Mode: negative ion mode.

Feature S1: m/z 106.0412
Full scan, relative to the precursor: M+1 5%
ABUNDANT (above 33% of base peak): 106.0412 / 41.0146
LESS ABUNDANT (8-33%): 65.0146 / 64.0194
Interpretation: Likely formula C5H5N3 ([M-H]-, ion C5H4N3-). RT = 173 s CE 77.
Annotated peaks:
- 64.0194 = C4H2N- (loss of CH2N2)
- 65.0146 = C3HN2- (loss of C2H3N)
- 106.0412 = C5H4N3- (precursor)
Candidates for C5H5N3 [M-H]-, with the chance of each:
- 5-ethynyl-1H-imidazol-2-amine, C#Cc1cnc(N)[nH]1: 0.11
- CC(CC#N)=NC#N (in silico): 0.04
- other: 0.85

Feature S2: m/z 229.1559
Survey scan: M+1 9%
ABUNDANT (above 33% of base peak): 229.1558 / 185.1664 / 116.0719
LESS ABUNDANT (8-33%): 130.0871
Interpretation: Likely formula C11H22N2O3 ([M-H]-, ion C11H21N2O3-). Likely class: Carboxylic acids and derivatives. RT = 173 s CE 77.
Annotated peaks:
- 116.0719 = C5H10NO2- (loss of C6H11NO)
- 130.0871 = C6H12NO2- (loss of C5H9NO)
- 185.1664 = C10H21N2O- (loss of CO2)
- 229.1558 = C11H21N2O3- (precursor)
Candidates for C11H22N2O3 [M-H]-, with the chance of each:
- Valylleucine, CC(C)CC(NC(=O)C(N)C(C)C)C(=O)O: 0.24
- ValylIsoleucine, CCC(C)C(NC(=O)C(N)C(C)C)C(=O)O: 0.15
- Leucylvaline, CC(C)CC(N)C(=O)NC(C(=O)O)C(C)C: 0.03
- other: 0.58

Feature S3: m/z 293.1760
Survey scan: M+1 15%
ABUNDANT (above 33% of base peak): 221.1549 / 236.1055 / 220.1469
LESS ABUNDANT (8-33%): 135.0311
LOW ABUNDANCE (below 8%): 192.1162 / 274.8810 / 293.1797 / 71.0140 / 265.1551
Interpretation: No confident match or formula. RT = 173 s CE 77.

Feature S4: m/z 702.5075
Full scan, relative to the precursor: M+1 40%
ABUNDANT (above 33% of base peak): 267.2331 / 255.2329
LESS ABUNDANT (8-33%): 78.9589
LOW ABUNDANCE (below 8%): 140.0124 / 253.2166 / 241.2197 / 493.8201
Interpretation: [M-H]- of PE 16:0_17:1, C38H74NO8P (rule-based lipid annotation). Chain lengths come from the fragments; sn-positions and double-bond positions are open. RT = 174 s CE 77.
Annotated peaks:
- 78.9589 = O3P-
- 140.0124 = C2H7NO4P-
- 253.2166 = C16H29O2-
- 255.2329 = C16H31O2-
- 267.2331 = C17H31O2-

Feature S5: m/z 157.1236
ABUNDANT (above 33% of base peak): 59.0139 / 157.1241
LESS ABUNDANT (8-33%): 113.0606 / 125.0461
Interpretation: Likely formula C9H18O2 ([M-H]-, ion C9H17O2-). RT = 175 s CE 77.
Annotated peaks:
- 59.0139 = C2H3O2- (loss of C7H14)
- 113.0606 = C6H9O2- (loss of C3H8)
- 157.1241 = C9H17O2- (precursor)
Candidates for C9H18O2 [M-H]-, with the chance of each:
- Heptyl acetate, CCCCCCCOC(C)=O: 0.28
- other: 0.72

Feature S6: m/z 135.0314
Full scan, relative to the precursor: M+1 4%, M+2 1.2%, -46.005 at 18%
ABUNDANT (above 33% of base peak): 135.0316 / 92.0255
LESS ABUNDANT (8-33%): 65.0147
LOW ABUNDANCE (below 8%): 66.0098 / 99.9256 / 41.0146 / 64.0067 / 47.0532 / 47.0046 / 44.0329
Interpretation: Composition C5H3N4O-; not identified further. Likely class: Imidazopyrimidines. RT = 175 s CE 77.
Annotated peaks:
- 65.0147 = C3HN2- (loss of C2H2N2O)
- 92.0255 = C4H2N3- (loss of HNCO)
- 135.0316 = C5H3N4O- (precursor)

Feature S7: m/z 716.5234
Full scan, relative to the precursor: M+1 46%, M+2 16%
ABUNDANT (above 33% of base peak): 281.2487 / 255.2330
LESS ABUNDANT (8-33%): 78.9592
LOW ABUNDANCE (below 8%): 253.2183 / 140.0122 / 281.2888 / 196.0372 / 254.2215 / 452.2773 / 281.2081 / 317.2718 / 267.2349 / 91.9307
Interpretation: phosphatidylethanolamine; PE 16:0_18:1; C39H76NO8P; [M-H]-. RT = 175 s CE 77.
Annotated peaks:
- 78.9592 = O3P-
- 140.0122 = C2H7NO4P-
- 253.2183 = C16H29O2-
- 255.2330 = C16H31O2-
- 281.2487 = C18H33O2-

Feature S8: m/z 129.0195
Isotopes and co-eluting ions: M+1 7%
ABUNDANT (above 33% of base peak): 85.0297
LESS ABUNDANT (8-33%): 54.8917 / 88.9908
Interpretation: Likely formula C5H6O4 ([M-H]-, ion C5H5O4-). RT = 175 s CE 77.
Annotated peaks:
- 85.0297 = C4H5O2- (loss of CO2)
Candidates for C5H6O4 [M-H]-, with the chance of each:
- Itaconic acid, C=C(CC(=O)O)C(=O)O: 0.30
- Citraconic acid, CC(=CC(=O)O)C(=O)O: 0.10
- other: 0.60

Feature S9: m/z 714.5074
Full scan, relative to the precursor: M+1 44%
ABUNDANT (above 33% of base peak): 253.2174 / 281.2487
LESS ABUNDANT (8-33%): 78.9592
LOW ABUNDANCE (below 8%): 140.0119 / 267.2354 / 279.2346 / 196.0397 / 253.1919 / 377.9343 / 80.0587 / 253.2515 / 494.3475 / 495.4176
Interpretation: PE 16:1_18:1, C39H74NO8P, [M-H]-; phosphatidylethanolamine by its class-specific fragments. Double-bond positions are not determined. RT = 176 s CE 77.
Annotated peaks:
- 78.9592 = O3P-
- 140.0119 = C2H7NO4P-
- 253.2174 = C16H29O2-
- 281.2487 = C18H33O2-

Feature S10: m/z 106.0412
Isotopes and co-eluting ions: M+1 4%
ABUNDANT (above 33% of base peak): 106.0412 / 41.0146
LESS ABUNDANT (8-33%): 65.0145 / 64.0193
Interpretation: Likely formula C5H5N3 ([M-H]-, ion C5H4N3-). RT = 177 s CE 77.
Annotated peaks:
- 64.0193 = C4H2N- (loss of CH2N2)
- 65.0145 = C3HN2- (loss of C2H3N)
- 106.0412 = C5H4N3- (precursor)
Candidates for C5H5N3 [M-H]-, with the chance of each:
- 5-ethynyl-1H-imidazol-2-amine, C#Cc1cnc(N)[nH]1: 0.11
- CC(CC#N)=NC#N (in silico): 0.04
- other: 0.85

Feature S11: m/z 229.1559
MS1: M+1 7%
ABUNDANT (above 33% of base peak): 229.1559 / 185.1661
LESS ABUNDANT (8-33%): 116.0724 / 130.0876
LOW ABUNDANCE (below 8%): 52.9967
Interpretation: Likely formula C11H22N2O3 ([M-H]-, ion C11H21N2O3-). Likely class: Carboxylic acids and derivatives. RT = 177 s CE 77.
Annotated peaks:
- 116.0724 = C5H10NO2- (loss of C6H11NO)
- 130.0876 = C6H12NO2- (loss of C5H9NO)
- 185.1661 = C10H21N2O- (loss of CO2)
- 229.1559 = C11H21N2O3- (precursor)
Candidates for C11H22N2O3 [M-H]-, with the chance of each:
- Valylleucine, CC(C)CC(NC(=O)C(N)C(C)C)C(=O)O: 0.24
- ValylIsoleucine, CCC(C)C(NC(=O)C(N)C(C)C)C(=O)O: 0.15
- Leucylvaline, CC(C)CC(N)C(=O)NC(C(=O)O)C(C)C: 0.03
- other: 0.58

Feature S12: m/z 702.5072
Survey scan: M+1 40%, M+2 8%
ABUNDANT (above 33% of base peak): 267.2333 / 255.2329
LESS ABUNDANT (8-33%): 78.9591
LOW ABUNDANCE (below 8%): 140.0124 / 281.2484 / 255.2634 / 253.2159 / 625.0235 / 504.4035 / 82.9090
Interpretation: phosphatidylethanolamine; PE 16:0_17:1; C38H74NO8P; [M-H]-. RT = 177 s CE 77.
Annotated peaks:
- 78.9591 = O3P-
- 140.0124 = C2H7NO4P-
- 255.2329 = C16H31O2-
- 267.2333 = C17H31O2-
- 281.2484 = C18H33O2-

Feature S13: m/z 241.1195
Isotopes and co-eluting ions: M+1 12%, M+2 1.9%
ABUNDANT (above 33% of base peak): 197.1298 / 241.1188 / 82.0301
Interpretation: Likely formula C11H18N2O4 ([M-H]-, ion C11H17N2O4-). RT = 178 s CE 77.
Annotated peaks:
- 82.0301 = C4H4NO- (loss of C7H13NO3)
- 197.1298 = C10H17N2O2- (loss of CO2)
- 241.1188 = C11H17N2O4- (precursor)
Candidates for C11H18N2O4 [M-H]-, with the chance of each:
- Pyroglutamylleucine, CC(C)CC(NC(=O)C1CCC(=O)N1)C(=O)O: 0.18
- PyroglutamylIsoleucine, CCC(C)C(NC(=O)C1CCC(=O)N1)C(=O)O: 0.04
- other: 0.78

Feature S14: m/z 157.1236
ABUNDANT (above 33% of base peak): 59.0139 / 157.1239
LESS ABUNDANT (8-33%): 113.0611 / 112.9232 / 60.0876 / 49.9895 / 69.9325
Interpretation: Likely formula C9H18O2 ([M-H]-, ion C9H17O2-). RT = 179 s CE 77.
Annotated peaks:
- 59.0139 = C2H3O2- (loss of C7H14)
- 113.0611 = C6H9O2- (loss of C3H8)
- 157.1239 = C9H17O2- (precursor)

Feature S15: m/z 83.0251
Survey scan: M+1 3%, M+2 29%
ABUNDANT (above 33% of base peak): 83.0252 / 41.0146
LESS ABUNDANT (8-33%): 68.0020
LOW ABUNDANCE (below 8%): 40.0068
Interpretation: Likely formula C3H4N2O ([M-H]-, ion C3H3N2O-). RT = 179 s CE 77.
Annotated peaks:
- 68.0020 = C2N2O-•
- 83.0252 = C3H3N2O- (precursor)
Candidates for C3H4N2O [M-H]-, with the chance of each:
- N-cyanoacetamide, CC(=O)NC#N: 0.43
- other: 0.57

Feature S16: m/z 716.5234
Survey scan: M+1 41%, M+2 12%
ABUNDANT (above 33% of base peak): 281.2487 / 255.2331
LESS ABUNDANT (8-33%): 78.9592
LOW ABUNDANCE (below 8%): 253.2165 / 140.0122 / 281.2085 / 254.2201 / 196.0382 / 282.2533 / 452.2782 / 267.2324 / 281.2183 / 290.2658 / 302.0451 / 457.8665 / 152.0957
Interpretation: PE 16:0_18:1, C39H76NO8P, [M-H]-; phosphatidylethanolamine by its class-specific fragments. RT = 179 s CE 77.
Annotated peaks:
- 78.9592 = O3P-
- 140.0122 = C2H7NO4P-
- 253.2165 = C16H29O2-
- 255.2331 = C16H31O2-
- 281.2487 = C18H33O2-

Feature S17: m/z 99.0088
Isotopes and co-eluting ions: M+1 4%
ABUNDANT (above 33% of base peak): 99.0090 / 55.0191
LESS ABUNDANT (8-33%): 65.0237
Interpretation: Likely formula C4H4O3 ([M-H]-, ion C4H3O3-). RT = 179 s CE 77.
Annotated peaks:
- 55.0191 = C3H3O- (loss of CO2)
- 99.0090 = C4H3O3- (precursor)
Candidates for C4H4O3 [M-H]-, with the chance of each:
- Succinic anhydride, O=C1CCC(=O)O1: 0.16
- O=C(O)C1=CC1O (in silico): 0.03
- other: 0.81

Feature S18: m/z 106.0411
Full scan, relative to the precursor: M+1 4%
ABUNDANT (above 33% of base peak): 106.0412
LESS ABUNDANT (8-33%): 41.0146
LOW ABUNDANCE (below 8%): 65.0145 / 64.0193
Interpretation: Likely formula C5H5N3 ([M-H]-, ion C5H4N3-). RT = 180 s CE 77.
Annotated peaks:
- 64.0193 = C4H2N- (loss of CH2N2)
- 65.0145 = C3HN2- (loss of C2H3N)
- 106.0412 = C5H4N3- (precursor)
Candidates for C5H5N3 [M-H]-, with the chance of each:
- 5-ethynyl-1H-imidazol-2-amine, C#Cc1cnc(N)[nH]1: 0.11
- CC(CC#N)=NC#N (in silico): 0.04
- other: 0.85

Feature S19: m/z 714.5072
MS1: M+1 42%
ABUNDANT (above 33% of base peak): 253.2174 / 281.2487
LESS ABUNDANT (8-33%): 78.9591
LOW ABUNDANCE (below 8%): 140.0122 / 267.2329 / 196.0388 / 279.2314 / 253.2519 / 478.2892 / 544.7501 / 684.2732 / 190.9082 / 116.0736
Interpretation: phosphatidylethanolamine; PE 16:1_18:1; C39H74NO8P; [M-H]-. Chain lengths come from the fragments; sn-positions and double-bond positions are open. RT = 180 s CE 77.
Annotated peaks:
- 78.9591 = O3P-
- 140.0122 = C2H7NO4P-
- 196.0388 = C5H11NO5P-
- 253.2174 = C16H29O2-
- 267.2329 = C17H31O2-
- 281.2487 = C18H33O2-

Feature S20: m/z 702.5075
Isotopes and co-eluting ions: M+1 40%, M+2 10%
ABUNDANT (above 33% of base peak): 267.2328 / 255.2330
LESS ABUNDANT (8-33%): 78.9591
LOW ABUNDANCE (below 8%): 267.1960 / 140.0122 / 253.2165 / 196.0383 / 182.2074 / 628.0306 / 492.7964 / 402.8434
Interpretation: Fragments are those of a phosphatidylethanolamine. Mass fits PE 16:0_17:1, C38H74NO8P, as [M-H]-. Chain lengths come from the fragments; sn-positions and double-bond positions are open. RT = 181 s CE 77.
Annotated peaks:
- 78.9591 = O3P-
- 140.0122 = C2H7NO4P-
- 255.2330 = C16H31O2-
- 267.1960 = C16H27O3-
- 267.2328 = C17H31O2-

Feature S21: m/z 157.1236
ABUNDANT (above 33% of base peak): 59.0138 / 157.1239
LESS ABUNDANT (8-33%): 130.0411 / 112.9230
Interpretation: Likely formula C9H18O2 ([M-H]-, ion C9H17O2-). RT = 182 s CE 77.
Annotated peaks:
- 59.0138 = C2H3O2- (loss of C7H14)
- 157.1239 = C9H17O2- (precursor)
Candidates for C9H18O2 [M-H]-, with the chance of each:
- 3,5,5-trimethyl-hexanoic acid, CC(CC(=O)O)CC(C)(C)C: 0.33
- Heptyl acetate, CCCCCCCOC(C)=O: 0.03
- other: 0.64

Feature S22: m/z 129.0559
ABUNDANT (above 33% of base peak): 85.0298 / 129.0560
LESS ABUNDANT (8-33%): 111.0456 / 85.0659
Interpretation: Likely formula C6H10O3 ([M-H]-, ion C6H9O3-). RT = 182 s CE 77.
Annotated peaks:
- 85.0298 = C4H5O2- (loss of C2H4O)
- 85.0659 = C5H9O- (loss of CO2)
- 111.0456 = C6H7O2- (loss of H2O)
- 129.0560 = C6H9O3- (precursor)
Candidates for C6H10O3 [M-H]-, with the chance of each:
- 4-hydroxy-2-methylidenepentanoic acid, C=C(CC(C)O)C(=O)O: 0.06
- 2,4-dimethyloxetane-2-carboxylic acid, CC1CC(C)(C(=O)O)O1: 0.05
- other: 0.89

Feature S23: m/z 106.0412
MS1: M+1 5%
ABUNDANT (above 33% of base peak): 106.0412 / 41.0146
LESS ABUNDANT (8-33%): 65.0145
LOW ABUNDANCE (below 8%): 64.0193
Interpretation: Likely formula C5H5N3 ([M-H]-, ion C5H4N3-). RT = 183 s CE 77.
Annotated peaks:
- 64.0193 = C4H2N- (loss of CH2N2)
- 65.0145 = C3HN2- (loss of C2H3N)
- 106.0412 = C5H4N3- (precursor)
Candidates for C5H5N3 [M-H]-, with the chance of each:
- 5-ethynyl-1H-imidazol-2-amine, C#Cc1cnc(N)[nH]1: 0.11
- CC(CC#N)=NC#N (in silico): 0.04
- other: 0.85

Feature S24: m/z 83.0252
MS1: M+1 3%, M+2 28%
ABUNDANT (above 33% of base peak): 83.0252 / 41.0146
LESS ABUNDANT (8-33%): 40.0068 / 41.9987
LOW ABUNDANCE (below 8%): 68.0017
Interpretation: Likely formula C3H4N2O ([M-H]-, ion C3H3N2O-). RT = 183 s CE 77.
Annotated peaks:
- 41.9987 = CNO- (loss of C2H3N)
- 68.0017 = C2N2O-•
- 83.0252 = C3H3N2O- (precursor)
Candidates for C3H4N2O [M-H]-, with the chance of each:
- N-cyanoacetamide, CC(=O)NC#N: 0.43
- other: 0.57

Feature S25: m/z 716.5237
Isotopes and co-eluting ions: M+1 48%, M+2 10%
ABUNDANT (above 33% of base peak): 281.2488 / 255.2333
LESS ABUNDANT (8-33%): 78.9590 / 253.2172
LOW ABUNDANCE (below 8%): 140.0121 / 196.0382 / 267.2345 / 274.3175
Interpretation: Fragments are those of a phosphatidylethanolamine. Mass fits PE 16:0_18:1, C39H76NO8P, as [M-H]-. RT = 183 s CE 77.
Annotated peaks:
- 78.9590 = O3P-
- 140.0121 = C2H7NO4P-
- 253.2172 = C16H29O2-
- 255.2333 = C16H31O2-
- 281.2488 = C18H33O2-

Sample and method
Instrument: Thermo Orbitrap Exploris 240
Run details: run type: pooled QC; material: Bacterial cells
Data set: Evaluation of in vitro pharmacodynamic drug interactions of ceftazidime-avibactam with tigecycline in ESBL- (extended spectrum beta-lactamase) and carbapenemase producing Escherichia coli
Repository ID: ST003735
